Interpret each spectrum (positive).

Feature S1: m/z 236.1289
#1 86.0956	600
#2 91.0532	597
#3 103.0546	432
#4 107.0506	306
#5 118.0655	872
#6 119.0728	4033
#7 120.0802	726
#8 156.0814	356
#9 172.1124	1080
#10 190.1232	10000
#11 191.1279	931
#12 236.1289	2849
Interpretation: C13H18NO3+; most likely C13H17NO3 as [M+H]+. No structure assigned. Retention 1.0 min.
Possible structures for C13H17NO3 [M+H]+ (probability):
  CC(=O)C(C)NC(Cc1ccccc1)C(=O)O (in silico) 0.19
  none of these 0.81
Peaks:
  236.1289 = C13H18NO3+ precursor
  190.1232 = C12H16NO+ loss of CH2O2
  172.1124 = C12H14N+ loss of CH2O2 + H2O
  120.0802 = C8H10N+
  118.0655 = C8H8N+
  103.0546 = C8H7+
  91.0532 = C7H7+
  86.0956 = C5H12N+

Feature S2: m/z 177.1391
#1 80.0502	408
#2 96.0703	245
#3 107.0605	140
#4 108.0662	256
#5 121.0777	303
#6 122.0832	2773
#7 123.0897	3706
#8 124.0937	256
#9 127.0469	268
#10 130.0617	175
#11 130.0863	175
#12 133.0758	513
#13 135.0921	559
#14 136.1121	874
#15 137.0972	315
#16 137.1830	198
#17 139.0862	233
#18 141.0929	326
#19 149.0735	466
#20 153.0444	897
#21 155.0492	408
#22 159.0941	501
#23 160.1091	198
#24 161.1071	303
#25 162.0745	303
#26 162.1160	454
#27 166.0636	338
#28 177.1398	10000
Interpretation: C11H17N2+; most likely C11H16N2 as [M+H]+. No structure assigned. Retention 1.3 min.
Peaks:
  177.1398 = C11H17N2+ precursor
  161.1071 = C10H13N2+ loss of CH4
  136.1121 = C9H14N+ loss of C2H3N
  135.0921 = C8H11N2+ loss of C3H6
  133.0758 = C8H9N2+ loss of C3H8
  123.0897 = C7H11N2+ loss of C4H6
  80.0502 = C5H6N+ loss of C6H11N

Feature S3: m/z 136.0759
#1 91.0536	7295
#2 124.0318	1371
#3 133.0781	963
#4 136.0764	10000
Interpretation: Ion formula C8H10NO+; adduct and structure open. Possibly formed in the source. Retention 1.7 min.
Peaks:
  136.0764 = C8H10NO+ precursor
  91.0536 = C7H7+ loss of CH3NO

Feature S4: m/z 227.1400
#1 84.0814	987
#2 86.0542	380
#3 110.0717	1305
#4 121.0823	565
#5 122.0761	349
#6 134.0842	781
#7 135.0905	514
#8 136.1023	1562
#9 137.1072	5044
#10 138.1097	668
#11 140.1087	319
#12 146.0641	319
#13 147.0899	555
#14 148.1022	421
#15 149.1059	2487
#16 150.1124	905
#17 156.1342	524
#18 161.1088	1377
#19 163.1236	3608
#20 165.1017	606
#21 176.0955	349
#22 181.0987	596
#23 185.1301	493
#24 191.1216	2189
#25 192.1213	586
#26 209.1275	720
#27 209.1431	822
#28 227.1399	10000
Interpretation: C11H19N2O3+; most likely C11H18N2O3 as [M+H]+. No structure assigned. Retention 1.8 min.
Peaks:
  227.1399 = C11H19N2O3+ precursor
  209.1275 = C11H17N2O2+ loss of H2O
  165.1017 = C9H13N2O+ loss of C2H6O2
  163.1236 = C10H15N2+ loss of CH2O2 + H2O
  150.1124 = C6H16NO3+ loss of C5H3N
  149.1059 = C9H13N2+ loss of C2H6O3
  147.0899 = C9H11N2+ loss of C2H8O3
  137.1072 = C8H13N2+ loss of C3H6O3
  135.0905 = C8H11N2+ loss of C3H8O3
  84.0814 = C5H10N+

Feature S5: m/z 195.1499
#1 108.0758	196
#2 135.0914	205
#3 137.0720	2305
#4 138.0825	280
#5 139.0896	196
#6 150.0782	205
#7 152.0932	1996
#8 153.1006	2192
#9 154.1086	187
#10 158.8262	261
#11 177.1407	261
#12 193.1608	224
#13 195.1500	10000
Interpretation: Ion formula C11H19N2O+; adduct and structure open. Retention 2.9 min.
Peaks:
  195.1500 = C11H19N2O+ precursor
  153.1006 = C8H13N2O+ loss of C3H6
  137.0720 = C7H9N2O+ loss of C4H10
  135.0914 = C8H11N2+ loss of C3H8O

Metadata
Organism: Enterobacter cloacae
MS platform: maXis 4G
Medium: tryptic soy broth
Material: culture supernatant
Extract: solid-phase extraction, methanol eluate
Title: AMG Bloom Attack
